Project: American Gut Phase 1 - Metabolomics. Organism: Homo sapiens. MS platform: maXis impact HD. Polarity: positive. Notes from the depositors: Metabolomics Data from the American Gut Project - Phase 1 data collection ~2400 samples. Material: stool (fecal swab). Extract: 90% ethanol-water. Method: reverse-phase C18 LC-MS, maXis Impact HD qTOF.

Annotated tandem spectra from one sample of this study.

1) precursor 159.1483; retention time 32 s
86.0611:29 86.0962:230[C5H12N+ (*CCCCCN)] 103.1220:12[C5H15N2+ (*NCCCCCN)] 134.9837:6 141.9593:7 142.1222:216[C8H16NO+ loss of NH3] 143.1255:8 159.1488:999[C8H19N2O+ (precursor)]
Annotation: Best structure, with high confidence: C3:0 Cadaverine, CCC(=O)NCCCCCN (C8H18N2O, [M+H]+).
Structure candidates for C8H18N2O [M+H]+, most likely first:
  0.97 C3:0 Cadaverine, CCC(=O)NCCCCCN
  0.03 none of these

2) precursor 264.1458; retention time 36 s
85.0270:35 86.0961:56[C5H12N+] 131.0576:119 132.1037:40 135.0791:39 158.0805:43[C7H12NO3+] 190.0690:83 198.1157:38 200.1290:421 201.1345:78 218.1392:124[C10H20NO4+ loss of CH2O2] 228.1230:55[C11H18NO4+ loss of 2 H2O] 246.1326:999[C11H20NO5+ loss of H2O] 253.0307:37
Annotation: Likely formula C11H21NO6 ([M+H]+, ion C11H22NO6+).
Structure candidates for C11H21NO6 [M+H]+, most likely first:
  0.19 CC(C)CC(NCC(=O)C(O)C(O)CO)C(=O)O
  0.11 CC(C)CC(NCC1(O)OCC(O)C1O)C(=O)O (in silico)
  0.04 CCC(C)C(NCC(=O)C(O)C(O)CO)C(=O)O
  0.66 none of these

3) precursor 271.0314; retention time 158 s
92.0486:117[C6H6N+ (*c1ccc(N)cc1)] 108.0440:150[C6H6NO+] 116.0274:54[C3H6N3S+] 156.0110:999[C6H6NO2S+ (*S(=O)(=O)c1ccc(N)cc1)] 157.0136:86 271.0314:539[C9H11N4O2S2+ (precursor)]
Annotation: [M+H]+, C9H10N4O2S2, Cc1nnc(NS(=O)(=O)c2ccc(N)cc2)s1, sulfamethizole [level 2]

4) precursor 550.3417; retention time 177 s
87.0443:116[C4H7O2+] 89.0593:896[C4H9O2+] 133.0856:999[C6H13O3+] 175.0950:124 177.1117:404[C8H17O4+] 178.1149:75 221.1374:95[C10H21O5+] 265.1644:95[C12H25O6+] 309.1927:57 327.2008:61[C14H31O8+] 531.2605:67 547.3332:708 548.3388:361 550.3389:102[C23H52NO13+ (precursor)]
Annotation: Likely formula C23H48O13 ([M+NH4]+, ion C23H52NO13+).
Structure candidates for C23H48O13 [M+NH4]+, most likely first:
  0.06 OCCOCCOCCOCCOCCOCCOCCOCCOCCOCCOCCOCO (in silico)
  0.05 OCCOCCOCCOCCOCCOCCOCCOCCOCCOCCOCC(O)CO (in silico)
  0.89 none of these

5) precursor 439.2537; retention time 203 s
87.0461:136 89.0596:999[C4H9O2+] 102.0672:141 133.0860:913[C6H13O3+] 144.0770:221 155.0981:156 166.0893:176 177.1124:303[C8H17O4+] 188.1013:241 199.1256:154 210.1162:157 221.1370:238[C10H21O5+] 239.1514:127 254.1424:105
Annotation: Composition C20H39O10+; not identified further. Another ion of the same compound would help confirm this.

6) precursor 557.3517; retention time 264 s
89.0579:152 90.0682:81 133.0865:304[C6H13O3+] 143.1061:999[C8H15O2+] 144.1084:118 171.1393:63 177.1132:76 187.1311:64 221.1556:86 251.1236:54 319.7528:64 323.2369:56 375.1868:68[C14H31O11+] 557.3577:155[C26H53O12+ (precursor)]
Annotation: Composition C26H53O12+; not identified further.

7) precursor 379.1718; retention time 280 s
79.0545:97[C6H7+] 93.0721:78 121.1018:298[C9H13+] 149.1007:69 177.1261:200[C12H17O+] 181.1199:76[C9H18NaO2+] 237.1471:190 241.1431:56[C13H21O4+] 301.1640:608[C15H25O6+ loss of C3H3NaO] 302.1646:134 319.1483:320 320.1587:93[C16H25NaO5+•] 321.1688:93[C18H25O5+ loss of H3NaO2] 379.1722:999[C18H28NaO7+ (precursor)]
Annotation: Likely formula C18H28O7 ([M+Na]+, ion C18H28NaO7+).

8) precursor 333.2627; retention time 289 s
95.0846:85[C7H11+] 113.0931:63 135.1165:55[C10H15+] 137.1282:62 171.1404:77 183.1381:69[C11H19O2+] 187.1312:124 201.1494:221[C11H21O3+] 203.1267:51[C10H19O4+] 209.1522:66 261.2218:70[C18H29O+ loss of H8O4] 279.2318:999[C18H31O2+ loss of 3 H2O] 280.2375:173 297.2391:148
Annotation: Likely formula C18H36O5 ([M+H]+, ion C18H37O5+). Likely class: Fatty Acyls.
Structure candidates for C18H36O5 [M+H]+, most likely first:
  0.09 10,11,12-trihydroxyoctadecanoic acid, CCCCCCC(O)C(O)C(O)CCCCCCCCC(=O)O
  0.04 9,11,12-trihydroxyoctadecanoic acid, CCCCCCC(O)C(O)CC(O)CCCCCCCC(=O)O
  0.04 9,10,12-trihydroxyoctadecanoic acid, CCCCCCC(O)CC(O)C(O)CCCCCCCC(=O)O
  0.03 Isophloionolic acid, O=C(O)CCCCCCCC(O)C(O)CCCCCCCCO
  0.80 none of these

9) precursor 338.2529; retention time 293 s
89.0603:29 127.1142:25 171.1375:999[C10H19O2+] 172.1399:163 195.1160:21 321.2260:110[C16H33O6+ loss of NH3]
Annotation: Composition C16H36NO6+; not identified further. Another ion of the same compound would help confirm this.

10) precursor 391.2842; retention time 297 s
147.1177:58 161.1337:100 199.1496:73 215.1805:115 309.2568:204[C23H33+ loss of CH6O4] 327.2662:284[C23H35O+ loss of CH2O2 + H2O] 328.2732:62 337.2536:187[C24H33O+ loss of 3 H2O] 355.2641:644[C24H35O2+ loss of 2 H2O] 356.2664:142 373.2734:999[C24H37O3+ loss of H2O] 374.2749:194 389.2393:147 391.2840:376[C24H39O4+ (precursor)]
Annotation: Tentative: 12-Ketolithocholic acid (C24H38O4, [M+H]+), CC(CCC(=O)O)C1CCC2C3CCC4CC(O)CCC4(C)C3CC(=O)C12C, or a close isomer.

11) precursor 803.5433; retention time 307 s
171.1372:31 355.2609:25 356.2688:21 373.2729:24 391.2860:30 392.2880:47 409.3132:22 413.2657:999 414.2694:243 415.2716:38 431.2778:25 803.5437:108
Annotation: Composition C48H76NaO8+; not identified further.

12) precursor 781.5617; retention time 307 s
145.1018:39 171.1375:265[C10H19O2+] 309.2581:349[C23H33+] 310.2614:88 337.2524:110[C24H33O+] 338.2546:35 355.2632:465[C24H35O2+] 356.2669:112 373.2729:479[C24H37O3+] 374.2768:118 391.2843:999[C24H39O4+] 392.2886:281 778.5139:186 779.5221:93
Annotation: Composition C48H77O8+; not identified further.

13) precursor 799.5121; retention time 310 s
325.2537:25 371.2571:52 372.2616:24 373.2699:31 389.2690:43[C24H37O4+] 390.2697:21 391.2832:40 406.2949:67 407.2976:37 411.2502:999 412.2539:244 413.2653:223 414.2694:54 799.5096:50[C48H72NaO8+ (precursor)]
Annotation: Composition C48H72NaO8+; not identified further.

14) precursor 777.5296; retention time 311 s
147.1157:78[C11H15+] 307.2403:51[C23H31+] 309.2582:112[C23H33+] 325.2521:493[C23H33O+] 326.2561:125 353.2490:192[C24H33O2+] 355.2614:184[C24H35O2+] 371.2582:999[C24H35O3+] 372.2604:233 373.2717:200[C24H37O3+] 389.2688:921[C24H37O4+] 390.2723:292 391.2842:292[C24H39O4+] 392.2865:63
Annotation: Composition C48H73O8+; not identified further.

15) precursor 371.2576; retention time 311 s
145.1006:194[C11H13+] 147.1168:313[C11H15+] 159.1161:73[C12H15+] 161.1311:86 165.1245:58 197.1334:92 199.1474:128[C15H19+] 213.1596:57 307.2423:106[C23H31+ loss of CH2O2 + H2O] 325.2526:687[C23H33O+ loss of CH2O2] 326.2554:189 335.2359:114[C24H31O+ loss of 2 H2O] 353.2463:277[C24H33O2+ loss of H2O] 371.2579:999[C24H35O3+ (precursor)]
Annotation: Composition C24H35O3+; not identified further.

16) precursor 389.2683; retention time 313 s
145.1009:38 147.1170:125[C11H15+] 197.1335:30 199.1465:32 213.1635:44[C16H21+] 307.2415:52[C23H31+ loss of CH6O4] 325.2527:387[C23H33O+ loss of CH2O2 + H2O] 326.2551:72 335.2389:45 353.2471:175[C24H33O2+ loss of 2 H2O] 354.2490:35 371.2575:999[C24H35O3+ loss of H2O] 372.2615:260 389.2707:84[C24H37O4+ (precursor)]
Annotation: Composition C24H37O4+; not identified further.

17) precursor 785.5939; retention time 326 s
161.1324:53[C12H17+] 221.1523:65[C14H21O2+] 243.2138:46 355.2632:136[C24H35O2+] 357.2782:999[C24H37O2+] 358.2838:342 373.2754:140 375.2880:197[C24H39O3+] 723.3377:48 762.4158:53 766.5716:52 783.3403:229 783.5771:139 785.5920:102[C48H81O8+ (precursor)]
Annotation: Composition C48H81O8+; not identified further.

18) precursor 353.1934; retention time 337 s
81.0692:18[C6H9+] 95.0844:41[C7H11+] 109.1028:12 151.1451:33 152.1511:14 199.1740:17 211.0965:11[C11H15O4+] 233.1515:23[C13H22NaO2+] 271.1836:13 292.2066:13 293.1726:135[C15H26NaO4+ loss of C2H4O2] 294.1796:27 351.2154:23 353.1940:999[C17H30NaO6+ (precursor)]
Annotation: Likely formula C17H30O6 ([M+Na]+, ion C17H30NaO6+).
Structure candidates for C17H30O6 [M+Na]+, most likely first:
  0.11 (3,7-diacetyloxy-2,8-dimethylnonan-5-yl) acetate, CC(=O)OC(CC(OC(C)=O)C(C)C)CC(OC(C)=O)C(C)C
  0.11 2,2-bis(acetyloxymethyl)nonyl acetate, CCCCCCCC(COC(C)=O)(COC(C)=O)COC(C)=O
  0.78 none of these

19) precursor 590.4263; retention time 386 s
87.0434:113[C4H7O2+] 89.0591:133 121.0644:121[C8H9O+] 127.1481:104[C9H19+] 133.0851:338 177.1145:75 178.1200:85 247.2053:194[C17H27O+] 291.2309:370[C19H31O2+] 573.4012:202[C31H57O9+ loss of NH3] 574.3983:134 587.3345:97 587.4118:164 590.4277:999[C31H60NO9+ (precursor)]
Annotation: Composition C31H60NO9+; not identified further.

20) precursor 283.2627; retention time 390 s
83.0857:222[C6H11+] 85.1005:231[C6H13+] 121.1003:389[C9H13+] 125.0950:260[C8H13O+] 135.1155:338 143.1049:254 149.1333:223 153.1255:413 163.1455:249 167.1433:290[C11H19O+] 181.1597:229 247.2411:999[C18H31+ loss of 2 H2O] 265.2516:913[C18H33O+ loss of H2O] 266.2547:229
Annotation: Composition C18H35O2+; not identified further.

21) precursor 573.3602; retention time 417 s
89.0574:8 127.1451:6 255.2304:18[C16H31O2+] 257.2397:9 259.2242:6 261.1298:9[C10H22NaO6+] 319.1360:17[C12H24NaO8+] 345.1573:6 363.1633:32 515.3537:49 516.3568:10 570.4283:7 571.3465:10 573.3621:999[C28H54NaO10+ (precursor)]
Annotation: Likely formula C28H54O10 ([M+Na]+, ion C28H54NaO10+).
Structure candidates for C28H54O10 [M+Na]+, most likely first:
  0.22 CCCCCCCCCCCCCC(=O)OCCOCCOCCOCCOCCOCCOCC(=O)O (in silico)
  0.78 none of these

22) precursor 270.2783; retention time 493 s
84.0801:85[C5H10N+] 93.0723:24 97.1012:61[C7H13+] 252.2710:18 254.2195:32 270.2794:999[C17H36NO+ (precursor)]
Annotation: Composition C17H36NO+; not identified further.
Structure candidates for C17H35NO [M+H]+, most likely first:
  0.08 2-methyl-1-piperidin-2-ylundecan-2-ol, CCCCCCCCCC(C)(O)CC1CCCCN1
  0.92 none of these

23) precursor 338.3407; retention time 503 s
83.0876:32 97.0643:38[C6H9O+] 97.1006:52[C7H13+] 111.1171:72[C8H15+] 114.0894:56 121.0999:38 128.1080:29 137.1306:28 142.1203:41 153.1277:33[C10H17O+] 240.2349:30 321.3156:202[C22H41O+ loss of NH3] 322.3196:60 338.3424:999[C22H44NO+ (precursor)]
Annotation: Composition C22H44NO+; not identified further.

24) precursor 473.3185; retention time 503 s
98.9792:50 173.0366:78[C7H10O3P+] 249.0691:439 250.0757:49 305.1317:421 306.1346:63 361.1908:999[C21H30O3P+] 362.1964:199 363.2012:40 411.3595:39 417.2560:586[C25H38O3P+ loss of C4H8] 418.2601:233 471.3383:113 473.3159:654[C29H46O3P+ (precursor)]
Annotation: Likely formula C29H45O3P ([M+H]+, ion C29H46O3P+).
Structure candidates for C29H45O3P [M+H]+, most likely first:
  0.25 CC(C)(C)c1ccc(OP(C)(=O)Oc2ccc(C(C)(C)C)cc2C(C)(C)C)c(C(C)(C)C)c1
  0.14 bis(2,4-ditert-butylphenyl) methyl phosphite, COP(Oc1ccc(C(C)(C)C)cc1C(C)(C)C)Oc1ccc(C(C)(C)C)cc1C(C)(C)C
  0.11 Cc1cc(C(C)(C)C)c(OP(O)Oc2ccc(C(C)(C)C)cc2C(C)(C)C)c(C(C)(C)C)c1
  0.50 none of these

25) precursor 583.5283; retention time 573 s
156.1407:87 199.1626:89 255.2309:126[C16H31O2+] 261.1717:105 265.2515:468[C18H33O+] 283.2625:999[C18H35O2+] 284.2634:602 299.3161:89 415.1441:89 515.3141:89 531.5172:105 545.0657:89 581.2594:92 581.4288:97
Annotation: Composition C36H71O5+; not identified further.
Structure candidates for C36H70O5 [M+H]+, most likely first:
  0.10 2-(2-hexadecanoyloxyethoxy)ethyl hexadecanoate, CCCCCCCCCCCCCCCC(=O)OCCOCCOC(=O)CCCCCCCCCCCCCCC
  0.06 12-(12-hydroxyoctadecanoyloxy)octadecanoic acid, CCCCCCC(O)CCCCCCCCCCC(=O)OC(CCCCCC)CCCCCCCCCCC(=O)O
  0.84 none of these

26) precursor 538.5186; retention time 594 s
133.0878:110 175.1359:82 209.1417:72 264.2703:771 265.2733:230 282.2769:583[C18H36NO+] 283.2859:151 299.3108:144 300.3074:115 479.3183:106 494.9944:86 520.5084:999[C34H66NO2+ loss of H2O] 521.5062:72 522.5091:86
Annotation: Head-group and chain ions give ceramide: Cer 18:1;O2/16:0, C34H67NO3, [M+H]+. Double-bond positions are not determined.
